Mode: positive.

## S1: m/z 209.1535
(65.973, 33) / (67.055, 6) [C5H7+ (loss of C8H14O2)] / (71.086, 20) [C5H11+ (loss of C8H10O2)] / (79.055, 11) [C6H7+ (loss of C7H14O2)] / (83.049, 13) [C5H7O+ (loss of C8H14O)] / (83.075, 4) / (84.960, 5) / (93.070, 9) [C7H9+ (loss of C6H12O2)]
(95.049, 100) [C6H7O+ (loss of C7H14O)] / (95.085, 5) [C7H11+ (loss of C6H10O2)] / (99.081, 29) [C6H11O+ (loss of C7H10O)] / (109.101, 6) [C8H13+ (loss of C5H8O2)] / (121.101, 9) [C9H13+ (loss of C4H8O2)] / (127.112, 24) [C8H15O+ (loss of C5H6O)] / (127.120, 4) / (135.080, 6) [C9H11O+ (loss of C4H10O)]
(135.117, 11) [C10H15+ (loss of C3H6O2)] / (147.116, 5) [C11H15+ (loss of C2H6O2)] / (149.132, 8) [C11H17+ (loss of C2H4O2)] / (160.166, 5) / (173.133, 5) [C13H17+ (loss of 2 H2O)] / (191.143, 12) [C13H19O+ (loss of H2O)] / (194.973, 8) / (209.153, 24) [C13H21O2+ (precursor)]
ID: The ion is C13H21O2+. (p = 0.99). Eluted at 1126 s.
Possible structures (probability): 3-[(E)-3-oxooct-1-enyl]cyclopentan-1-one, CCCCCC(=O)C=CC1CCC(=O)C1 as [M+H]+ 0.14 | 3-hydroxy-4-(3-oxooctyl)cyclopentan-1-one, CCCCCC(=O)CCC1CC(=O)CC1O as [M+H-H2O]+ 0.07 | CCCCCC(=O)CCC1CC=CC1=O as [M+H]+ (in silico) 0.06 | 5-hydroxytridec-3-ene-2,8-dione, CCCCCC(=O)CCC(O)C=CC(C)=O as [M+H-H2O]+ 0.03 | other 0.70

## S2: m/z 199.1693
(55.055, 8) [C4H7+ (loss of C8H16O2)] / (57.070, 5) [C4H9+ (loss of C8H14O2)] / (66.083, 12) / (69.070, 100) [C5H9+ (loss of C7H14O2)] / (71.050, 8) [C4H7O+ (loss of C8H16O)] / (83.086, 9) [C6H11+ (loss of C6H12O2)] / (84.960, 10) / (111.117, 96) [C8H15+ (loss of C4H8O2)]
(112.120, 5)
ID: The ion is C12H23O2+. (p = 1.00). Eluted at 1132 s.
Possible structures (probability): CC(C)C(=O)OCC(C)(C)C(O)C(C)C as [M+H-H2O]+ 0.16 | (1-hydroxy-2,2,4-trimethylpentan-3-yl) 2-methylpropanoate, CC(C)C(=O)OC(C(C)C)C(C)(C)CO as [M+H-H2O]+ 0.07 | [(Z)-oct-5-enyl] 2-methylpropanoate, CCC=CCCCCOC(=O)C(C)C as [M+H]+ 0.04 | other 0.73

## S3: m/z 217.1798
(55.055, 8) [C4H7+ (loss of C8H18O3)] / (69.070, 70) [C5H9+ (loss of C7H16O3)] / (71.050, 7) [C4H7O+ (loss of C8H18O2)] / (71.086, 7) [C5H11+ (loss of C7H14O3)] / (83.086, 6) [C6H11+ (loss of C6H14O3)] / (89.060, 6) / (111.044, 7) / (111.117, 100) [C8H15+ (loss of C4H10O3)]
(129.128, 4) [C8H17O+ (loss of C4H8O2)] / (155.071, 10) / (173.081, 11)
ID: C12H25O3+; most likely C12H24O3 as [M+H]+. No structure assigned. (p = 0.95). Eluted at 1133 s.
Possible structures for C12H24O3 [M+H]+ (probability): CC(C)C(=O)OCC(C)(C)C(O)C(C)C 0.19 | (1-hydroxy-2,2,4-trimethylpentan-3-yl) 2-methylpropanoate, CC(C)C(=O)OC(C(C)C)C(C)(C)CO 0.05 | other 0.76

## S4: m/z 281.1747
(111.044, 20) [C6H7O2+ (loss of C10H18O2)] / (121.102, 7) [C9H13+ (loss of C7H12O4)] / (123.117, 6) [C9H15+ (loss of C7H10O4)] / (137.060, 100) [C8H9O2+ (loss of C8H16O2)] / (138.063, 4) / (161.096, 5) [C11H13O+ (loss of C5H12O3)] / (189.164, 10) [C14H21+ (loss of C2H4O4)] / (199.148, 5) [C15H19+ (loss of CH6O4)]
(207.174, 5) [C14H23O+ (loss of C2H2O3)] / (217.159, 17) [C15H21O+ (loss of CH2O2 + H2O)] / (235.169, 19) [C15H23O2+ (loss of CH2O2)] / (263.164, 30) [C16H23O3+ (loss of H2O)] / (264.168, 5) / (281.175, 88) [C16H25O4+ (precursor)]
ID: The ion is C16H25O4+. (p = 0.99). Eluted at 1138 s.

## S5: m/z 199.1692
(55.055, 11) [C4H7+ (loss of C8H16O2)] / (69.070, 100) [C5H9+ (loss of C7H14O2)] / (71.050, 5) [C4H7O+ (loss of C8H16O)] / (74.097, 7) / (80.011, 4) / (83.086, 6) [C6H11+ (loss of C6H12O2)] / (84.960, 14) / (102.970, 4)
(105.034, 10) / (106.037, 9) / (111.117, 80) [C8H15+ (loss of C4H8O2)] / (119.050, 5) / (123.081, 5) / (187.009, 4)
ID: The ion is C12H23O2+. (p = 1.00). Eluted at 1139 s.
Possible structures (probability): CC(C)C(=O)OCC(C)(C)C(O)C(C)C as [M+H-H2O]+ 0.16 | (1-hydroxy-2,2,4-trimethylpentan-3-yl) 2-methylpropanoate, CC(C)C(=O)OC(C(C)C)C(C)(C)CO as [M+H-H2O]+ 0.07 | [(Z)-oct-5-enyl] 2-methylpropanoate, CCC=CCCCCOC(=O)C(C)C as [M+H]+ 0.04 | other 0.73

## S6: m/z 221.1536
(57.071, 61) [C4H9+ (loss of C10H12O2)] / (58.066, 9) / (69.070, 11) [C5H9+ (loss of C9H12O2)] / (71.086, 73) [C5H11+ (loss of C9H10O2)] / (83.086, 17) [C6H11+ (loss of C8H10O2)] / (84.960, 11) / (91.054, 11) [C7H7+ (loss of C7H14O2)] / (99.081, 67) [C6H11O+ (loss of C8H10O)]
(105.070, 8) [C8H9+ (loss of C6H12O2)] / (107.086, 14) [C8H11+ (loss of C6H10O2)] / (109.101, 24) [C8H13+ (loss of C6H8O2)] / (111.081, 43) [C7H11O+ (loss of C7H10O)] / (119.049, 12) [C8H7O+ (loss of C6H14O)] / (119.086, 14) [C9H11+ (loss of C5H10O2)] / (121.065, 24) [C8H9O+ (loss of C6H12O)] / (121.101, 11) [C9H13+ (loss of C5H8O2)]
(123.080, 16) [C8H11O+ (loss of C6H10O)] / (133.065, 8) [C9H9O+ (loss of C5H12O)] / (137.096, 44) [C9H13O+ (loss of C5H8O)] / (147.080, 9) [C10H11O+ (loss of C4H10O)] / (153.091, 27) [C9H13O2+ (loss of C5H8)] / (161.096, 17) [C11H13O+ (loss of C3H8O)] / (165.091, 34) [C10H13O2+ (loss of C4H8)] / (175.148, 27) [C13H19+ (loss of CH2O2)]
(189.127, 10) [C13H17O+ (loss of CH4O)] / (193.159, 52) [C13H21O+ (loss of CO)] / (203.143, 18) [C14H19O+ (loss of H2O)] / (221.153, 100) [C14H21O2+ (precursor)]
ID: The ion is C14H21O2+. (p = 0.98). Eluted at 1147 s.

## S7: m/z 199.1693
(55.055, 10) [C4H7+ (loss of C8H16O2)] / (57.070, 6) [C4H9+ (loss of C8H14O2)] / (63.985, 5) / (69.070, 100) [C5H9+ (loss of C7H14O2)] / (71.050, 11) [C4H7O+ (loss of C8H16O)] / (74.097, 12) / (83.086, 10) [C6H11+ (loss of C6H12O2)] / (84.960, 22)
(97.101, 9) [C7H13+ (loss of C5H10O2)] / (102.971, 7) / (106.065, 12) / (111.117, 91) [C8H15+ (loss of C4H8O2)] / (121.101, 5) [C9H13+ (loss of C3H10O2)] / (135.037, 5) / (139.995, 6) / (163.148, 5) [C12H19+ (loss of 2 H2O)]
(181.159, 6) [C12H21O+ (loss of H2O)]
ID: The ion is C12H23O2+. Possibly formed in the source. (p = 1.00). Eluted at 1147 s.

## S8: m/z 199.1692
(55.055, 12) [C4H7+ (loss of C8H16O2)] / (57.070, 12) [C4H9+ (loss of C8H14O2)] / (69.070, 99) [C5H9+ (loss of C7H14O2)] / (71.050, 9) [C4H7O+ (loss of C8H16O)] / (74.097, 5) / (83.086, 14) [C6H11+ (loss of C6H12O2)] / (84.955, 5) / (84.960, 26)
(97.101, 7) [C7H13+ (loss of C5H10O2)] / (106.065, 12) / (111.117, 100) [C8H15+ (loss of C4H8O2)]
ID: The ion is C12H23O2+. (p = 1.00). Eluted at 1155 s.

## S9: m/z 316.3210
(57.070, 2) [C4H9+] / (70.065, 1) / (71.086, 2) [C5H11+] / (81.070, 1) [C6H9+] / (85.101, 1) [C6H13+] / (88.076, 3) / (106.086, 12) / (299.201, 3)
(316.321, 100) [C19H42NO2+ (precursor)]
ID: The ion is C19H42NO2+. (p = 1.00). Eluted at 1161 s.

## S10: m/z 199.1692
(55.055, 9) [C4H7+ (loss of C8H16O2)] / (57.070, 11) [C4H9+ (loss of C8H14O2)] / (69.070, 100) [C5H9+ (loss of C7H14O2)] / (71.050, 8) [C4H7O+ (loss of C8H16O)] / (74.097, 6) / (83.086, 19) [C6H11+ (loss of C6H12O2)] / (84.960, 26) / (87.001, 5)
(97.101, 7) [C7H13+ (loss of C5H10O2)] / (102.970, 7) / (106.065, 9) / (111.117, 84) [C8H15+ (loss of C4H8O2)] / (157.101, 5) / (181.159, 7) [C12H21O+ (loss of H2O)]
ID: The ion is C12H23O2+. (p = 1.00). Eluted at 1162 s.

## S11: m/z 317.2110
(66.987, 5) / (67.055, 6) [C5H7+] / (71.086, 4) [C5H11+] / (79.055, 5) [C6H7+] / (81.070, 6) [C6H9+] / (93.070, 5) [C7H9+] / (95.086, 16) [C7H11+] / (105.070, 20) [C8H9+]
(106.086, 9) / (123.081, 100) [C8H11O+ (loss of C12H18O2)] / (124.084, 6) / (133.065, 7) [C9H9O+ (loss of C11H20O2)] / (147.117, 9) [C11H15+ (loss of C9H14O3)] / (151.075, 61) [C9H11O2+ (loss of C11H18O)] / (152.079, 5) / (175.112, 27) [C12H15O+ (loss of C8H14O2)]
(215.143, 5) [C15H19O+ (loss of C5H10O2)] / (281.190, 7) [C20H25O+ (loss of 2 H2O)] / (299.201, 57) [C20H27O2+ (loss of H2O)] / (300.204, 9) / (317.211, 45) [C20H29O3+ (precursor)]
ID: The ion is C20H29O3+. (p = 0.99). Eluted at 1163 s.

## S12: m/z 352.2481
(67.003, 14) [H3O4+] / (67.006, 8) / (75.945, 5) / (79.055, 8) [C6H7+] / (81.070, 8) [C6H9+] / (84.104, 5) / (87.865, 5) / (93.070, 6) [C7H9+]
(95.086, 12) [C7H11+] / (105.070, 13) [C8H9+] / (111.081, 6) [C7H11O+] / (123.081, 88) [C8H11O+] / (133.065, 5) [C9H9O+] / (147.117, 6) [C11H15+] / (149.133, 18) [C11H17+] / (151.075, 100) [C9H11O2+]
(175.112, 16) [C12H15O+ (loss of C8H19NO3)] / (215.108, 7) / (281.191, 11) [C20H25O+ (loss of H9NO3)] / (298.939, 6) / (299.201, 63) [C20H27O2+ (loss of 2 H2O + NH3)] / (300.203, 7) / (317.211, 48) [C20H29O3+ (loss of H2O + NH3)] / (352.252, 34) [C20H34NO4+ (precursor)]
ID: C20H34NO4+; most likely C20H30O4 as [M+NH4]+. No structure assigned. (p = 0.90). Eluted at 1164 s.

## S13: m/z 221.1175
(57.070, 68) [C4H9+ (loss of C9H8O3)] / (69.070, 13) [C5H9+ (loss of C8H8O3)] / (71.086, 91) [C5H11+ (loss of C8H6O3)] / (84.960, 13) / (85.029, 14) [C4H5O2+ (loss of C9H12O)] / (91.055, 17) [C7H7+ (loss of C6H10O3)] / (95.086, 15) [C7H11+ (loss of C6H6O3)] / (99.081, 91) [C6H11O+ (loss of C7H6O2)]
(105.070, 17) [C8H9+ (loss of C5H8O3)] / (107.086, 17) [C8H11+ (loss of C5H6O3)] / (109.101, 25) [C8H13+ (loss of C5H4O3)] / (111.081, 40) [C7H11O+ (loss of C6H6O2)] / (119.086, 14) [C9H11+ (loss of C4H6O3)] / (121.065, 25) [C8H9O+ (loss of C5H8O2)] / (123.081, 22) [C8H11O+ (loss of C5H6O2)] / (133.101, 14) [C10H13+ (loss of C3H4O3)]
(137.096, 30) [C9H13O+ (loss of C4H4O2)] / (147.081, 12) [C10H11O+ (loss of C3H6O2)] / (153.091, 30) [C9H13O2+ (loss of C4H4O)] / (161.096, 60) [C11H13O+ (loss of C2H4O2)] / (165.055, 69) [C9H9O3+ (loss of C4H8)] / (165.091, 55) [C10H13O2+ (loss of C3H4O)] / (175.112, 21) [C12H15O+ (loss of CH2O2)] / (175.148, 29)
(179.107, 40) [C11H15O2+ (loss of C2H2O)] / (193.159, 58) / (203.144, 17) / (221.118, 100) [C13H17O3+ (precursor)]
ID: The ion is C13H17O3+. (p = 1.00). Eluted at 1168 s.

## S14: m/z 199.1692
(55.055, 9) [C4H7+ (loss of C8H16O2)] / (57.070, 7) [C4H9+ (loss of C8H14O2)] / (60.045, 4) / (69.070, 100) [C5H9+ (loss of C7H14O2)] / (83.086, 16) [C6H11+ (loss of C6H12O2)] / (84.960, 24) / (88.873, 5) / (97.101, 6) [C7H13+ (loss of C5H10O2)]
(102.971, 5) / (106.066, 10) / (111.117, 72) [C8H15+ (loss of C4H8O2)] / (125.872, 5) / (152.853, 4) / (163.149, 5) [C12H19+ (loss of 2 H2O)] / (199.168, 6) [C12H23O2+ (precursor)]
ID: The ion is C12H23O2+. Possibly formed in the source. (p = 1.00). Eluted at 1170 s.

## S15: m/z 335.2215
(67.055, 13) [C5H7+] / (71.086, 100) [C5H11+] / (81.070, 41) [C6H9+] / (85.065, 12) [C5H9O+] / (91.055, 20) [C7H7+] / (93.070, 13) [C7H9+] / (99.081, 100) [C6H11O+] / (109.065, 63) [C7H9O+]
(117.070, 16) [C9H9+] / (127.075, 17) [C7H11O2+] / (137.060, 71) [C8H9O2+ (loss of C12H22O2)] / (141.091, 13) [C8H13O2+ (loss of C12H18O2)] / (151.112, 58) [C10H15O+ (loss of C10H16O3)] / (161.096, 13) [C11H13O+ (loss of C9H18O3)] / (165.127, 27) [C11H17O+ (loss of C9H14O3)] / (177.091, 14) [C11H13O2+ (loss of C9H18O2)]
(177.127, 22) [C12H17O+ (loss of C8H14O3)] / (179.143, 12) [C12H19O+ (loss of C8H12O3)] / (183.117, 12) [C14H15+ (loss of C6H16O4)] / (185.096, 14) / (189.127, 17) [C13H17O+ (loss of C7H14O3)] / (201.127, 27) [C14H17O+ (loss of C6H14O3)] / (203.106, 26) [C13H15O2+ (loss of C7H16O2)] / (207.138, 24) [C13H19O2+ (loss of C7H12O2)]
(219.138, 15) [C14H19O2+ (loss of C6H12O2)] / (299.200, 31) [C20H27O2+ (loss of 2 H2O)] / (317.211, 49) [C20H29O3+ (loss of H2O)] / (335.220, 22) [C20H31O4+ (precursor)]
ID: The ion is C20H31O4+. (p = 1.00). Eluted at 1171 s.

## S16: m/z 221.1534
(57.071, 47) [C4H9+ (loss of C10H12O2)] / (71.086, 91) [C5H11+ (loss of C9H10O2)] / (81.070, 10) [C6H9+ (loss of C8H12O2)] / (83.086, 10) [C6H11+ (loss of C8H10O2)] / (84.960, 8) / (91.054, 16) [C7H7+ (loss of C7H14O2)] / (95.086, 9) [C7H11+ (loss of C7H10O2)] / (99.081, 77) [C6H11O+ (loss of C8H10O)]
(105.070, 13) [C8H9+ (loss of C6H12O2)] / (107.086, 8) [C8H11+ (loss of C6H10O2)] / (109.102, 17) [C8H13+ (loss of C6H8O2)] / (111.081, 37) [C7H11O+ (loss of C7H10O)] / (119.086, 11) [C9H11+ (loss of C5H10O2)] / (121.065, 21) [C8H9O+ (loss of C6H12O)] / (121.102, 10) [C9H13+ (loss of C5H8O2)] / (123.080, 15) [C8H11O+ (loss of C6H10O)]
(133.101, 12) [C10H13+ (loss of C4H8O2)] / (137.096, 28) [C9H13O+ (loss of C5H8O)] / (147.081, 16) [C10H11O+ (loss of C4H10O)] / (147.117, 8) [C11H15+ (loss of C3H6O2)] / (153.091, 14) [C9H13O2+ (loss of C5H8)] / (161.096, 15) [C11H13O+ (loss of C3H8O)] / (165.091, 31) [C10H13O2+ (loss of C4H8)] / (175.148, 27) [C13H19+ (loss of CH2O2)]
(189.127, 11) [C13H17O+ (loss of CH4O)] / (193.158, 59) [C13H21O+ (loss of CO)] / (203.144, 14) [C14H19O+ (loss of H2O)] / (221.153, 100) [C14H21O2+ (precursor)]
ID: The ion is C14H21O2+. (p = 0.98). Eluted at 1173 s.

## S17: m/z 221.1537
(57.071, 38) [C4H9+ (loss of C10H12O2)] / (69.070, 8) [C5H9+ (loss of C9H12O2)] / (71.086, 100) [C5H11+ (loss of C9H10O2)] / (83.086, 7) [C6H11+ (loss of C8H10O2)] / (84.960, 10) / (91.055, 23) [C7H7+ (loss of C7H14O2)] / (93.070, 7) [C7H9+ (loss of C7H12O2)] / (99.081, 98) [C6H11O+ (loss of C8H10O)]
(105.071, 11) [C8H9+ (loss of C6H12O2)] / (107.086, 9) [C8H11+ (loss of C6H10O2)] / (109.066, 7) [C7H9O+ (loss of C7H12O)] / (109.102, 12) [C8H13+ (loss of C6H8O2)] / (111.081, 22) [C7H11O+ (loss of C7H10O)] / (119.086, 9) [C9H11+ (loss of C5H10O2)] / (121.065, 21) [C8H9O+ (loss of C6H12O)] / (123.081, 13) [C8H11O+ (loss of C6H10O)]
(133.101, 8) [C10H13+ (loss of C4H8O2)] / (137.096, 21) [C9H13O+ (loss of C5H8O)] / (147.081, 9) [C10H11O+ (loss of C4H10O)] / (153.091, 14) [C9H13O2+ (loss of C5H8)] / (161.097, 7) [C11H13O+ (loss of C3H8O)] / (161.132, 7) [C12H17+ (loss of C2H4O2)] / (165.091, 26) [C10H13O2+ (loss of C4H8)] / (175.148, 19) [C13H19+ (loss of CH2O2)]
(189.128, 9) [C13H17O+ (loss of CH4O)] / (193.159, 33) [C13H21O+ (loss of CO)] / (203.144, 11) [C14H19O+ (loss of H2O)] / (221.154, 85) [C14H21O2+ (precursor)]
ID: The ion is C14H21O2+. (p = 0.98). Eluted at 1179 s.

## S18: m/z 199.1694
(55.055, 17) [C4H7+ (loss of C8H16O2)] / (57.071, 6) [C4H9+ (loss of C8H14O2)] / (60.045, 8) / (69.070, 100) [C5H9+ (loss of C7H14O2)] / (71.049, 7) [C4H7O+ (loss of C8H16O)] / (74.097, 7) / (76.112, 4) / (83.086, 12) [C6H11+ (loss of C6H12O2)]
(84.960, 25) / (106.065, 14) / (111.117, 75) [C8H15+ (loss of C4H8O2)] / (117.845, 6) / (123.081, 6)
ID: The ion is C12H23O2+. (p = 1.00). Eluted at 1181 s.
Possible structures (probability): CC(C)C(=O)OCC(C)(C)C(O)C(C)C as [M+H-H2O]+ 0.16 | (1-hydroxy-2,2,4-trimethylpentan-3-yl) 2-methylpropanoate, CC(C)C(=O)OC(C(C)C)C(C)(C)CO as [M+H-H2O]+ 0.07 | [(Z)-oct-5-enyl] 2-methylpropanoate, CCC=CCCCCOC(=O)C(C)C as [M+H]+ 0.04 | other 0.73

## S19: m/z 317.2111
(67.055, 4) [C5H7+] / (67.972, 4) / (71.086, 5) [C5H11+] / (79.055, 9) [C6H7+] / (81.070, 6) [C6H9+] / (91.055, 25) [C7H7+] / (93.070, 6) [C7H9+] / (95.086, 13) [C7H11+]
(105.070, 23) [C8H9+] / (106.086, 8) / (119.086, 5) [C9H11+ (loss of C11H18O3)] / (121.065, 4) [C8H9O+ (loss of C12H20O2)] / (123.081, 100) [C8H11O+ (loss of C12H18O2)] / (124.084, 4) / (133.065, 7) [C9H9O+ (loss of C11H20O2)] / (147.117, 12) [C11H15+ (loss of C9H14O3)]
(151.075, 68) [C9H11O2+ (loss of C11H18O)] / (152.079, 5) / (175.112, 33) [C12H15O+ (loss of C8H14O2)] / (183.117, 5) [C14H15+ (loss of C6H14O3)] / (215.107, 5) [C14H15O2+ (loss of C6H14O)] / (215.143, 7) [C15H19O+ (loss of C5H10O2)] / (253.195, 5) [C19H25+ (loss of CH2O2 + H2O)] / (271.206, 7) [C19H27O+ (loss of CH2O2)]
(281.191, 7) [C20H25O+ (loss of 2 H2O)] / (299.201, 70) [C20H27O2+ (loss of H2O)] / (300.203, 11) / (317.211, 60) [C20H29O3+ (precursor)]
ID: The ion is C20H29O3+. (p = 0.99). Eluted at 1183 s.

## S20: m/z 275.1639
(215.143, 100) [C15H19O+ (loss of C2H4O2)] / (216.147, 10) / (275.164, 12) [C17H23O3+ (precursor)]
ID: C17H23O3+; most likely C17H22O3 as [M+H]+. No structure assigned. (p = 0.92). Eluted at 1185 s.

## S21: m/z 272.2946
(57.071, 4) [C4H9+] / (62.061, 13) [C2H8NO+] / (71.086, 4) [C5H11+] / (85.102, 3) [C6H13+ (loss of C11H25NO)] / (272.295, 100) [C17H38NO+ (precursor)]
ID: C17H38NO+; most likely C17H37NO as [M+H]+. No structure assigned. (p = 0.99). Eluted at 1187 s.
Possible structures for C17H37NO [M+H]+ (probability): CCCCCCCCCCCCCC(C)NCCO (in silico) 0.12 | 2-pentadecoxyethanamine, CCCCCCCCCCCCCCCOCCN 0.10 | other 0.78

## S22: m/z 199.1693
(55.055, 9) [C4H7+ (loss of C8H16O2)] / (57.070, 5) [C4H9+ (loss of C8H14O2)] / (60.045, 59) / (69.070, 100) [C5H9+ (loss of C7H14O2)] / (71.086, 7) [C5H11+ (loss of C7H12O2)] / (83.086, 14) [C6H11+ (loss of C6H12O2)] / (84.960, 26) / (95.086, 7) [C7H11+ (loss of C5H12O2)]
(97.101, 6) [C7H13+ (loss of C5H10O2)] / (106.065, 8) / (111.117, 80) [C8H15+ (loss of C4H8O2)] / (121.101, 8) [C9H13+ (loss of C3H10O2)] / (123.080, 5) / (143.084, 5) / (163.148, 6) [C12H19+ (loss of 2 H2O)] / (186.109, 5)
ID: The ion is C12H23O2+. (p = 1.00). Eluted at 1191 s.
Possible structures (probability): CC(C)C(=O)OCC(C)(C)C(O)C(C)C as [M+H-H2O]+ 0.16 | (1-hydroxy-2,2,4-trimethylpentan-3-yl) 2-methylpropanoate, CC(C)C(=O)OC(C(C)C)C(C)(C)CO as [M+H-H2O]+ 0.07 | [(Z)-oct-5-enyl] 2-methylpropanoate, CCC=CCCCCOC(=O)C(C)C as [M+H]+ 0.04 | other 0.73

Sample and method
Organism or sample type: Pavona decussata
MS platform: ThermoTM Q-ExactiveTM mass spectrometer
Preparation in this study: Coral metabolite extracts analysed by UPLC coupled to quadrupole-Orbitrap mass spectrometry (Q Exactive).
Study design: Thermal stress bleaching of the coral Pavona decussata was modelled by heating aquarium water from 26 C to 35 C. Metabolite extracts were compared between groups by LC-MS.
Material: coral
Dataset: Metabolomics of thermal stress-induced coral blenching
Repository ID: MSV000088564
